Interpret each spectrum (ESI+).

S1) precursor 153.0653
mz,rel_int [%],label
78.0331,9,C5H4N+ (C2H5NO2 lost)
92.0494,23,C6H6N+ (CH3NO2 lost)
108.0433,44,C6H6NO+ (CH3NO lost)
109.0491,8,
110.0604,52,C6H8NO+ (HNCO lost)
122.0265,5,
126.0552,19,C6H8NO2+ (HCN lost)
136.0388,28,C7H6NO2+ (NH3 lost)
151.0612,13,
153.0653,100,
ID: N1-Methyl-2-pyridone-5-carboxamide, Cn1cc(C(N)=O)ccc1=O; C7H8N2O2, [M+H]+. No standard was run. Likely class: Pyridines and derivatives. It comes off at 0.4 min.
Candidates for C7H8N2O2 [M+H]+, with the chance of each: 95% N1-Methyl-2-pyridone-5-carboxamide, Cn1cc(C(N)=O)ccc1=O; 5% not listed

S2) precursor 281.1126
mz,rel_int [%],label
84.0444,37,C4H6NO+
100.0748,11,C5H10NO+
107.0488,58,C7H7O+
114.0649,8,
120.0804,100,C8H10N+
123.0802,9,C8H11O+
130.0490,48,C5H8NO3+
131.0527,10,
136.0751,9,C8H10NO+
181.0724,14,C9H11NO3+•
ID: C13H17N2O5+; most likely C13H16N2O5 as [M+H]+. No structure assigned. Likely class: Carboxylic acids and derivatives. It comes off at 0.6 min.
Candidates for C13H16N2O5 [M+H]+, with the chance of each: 5% NC(=O)CCC(NC(=O)Cc1ccc(O)cc1)C(=O)O (in silico); 5% 3-hydroxyphenylacetoylglutamine, NC(=O)CCC(NC(=O)Cc1cccc(O)c1)C(=O)O; 90% not listed

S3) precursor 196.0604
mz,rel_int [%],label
92.0488,16,C6H6N+
93.0333,4,C6H5O+
100.0747,4,
109.0777,3,
111.0435,5,C6H7O2+ (C3H3NO2 lost)
120.0440,32,C7H6NO+ (C2H4O3 lost)
121.0284,100,C7H5O2+ (C2H5NO2 lost)
121.0753,7,
122.0330,6,
135.0901,4,
ID: C9H10NO4+; most likely C9H9NO4 as [M+H]+. No structure assigned. It comes off at 0.6 min.
Candidates for C9H9NO4 [M+H]+, with the chance of each: 9% Salicyluric acid, O=C(O)CNC(=O)c1ccccc1O; 5% 4-Hydroxyhippuric acid, O=C(O)CNC(=O)c1ccc(O)cc1; 4% m-Hydroxyhippuric acid, O=C(O)CNC(=O)c1cccc(O)c1; 82% not listed

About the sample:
Organism: Homo sapiens
Acquired on: maXis
Material: urine
Treatment: storage in fridge for 24 hours
Data set: Urine Storage Study 5.16.22
MassIVE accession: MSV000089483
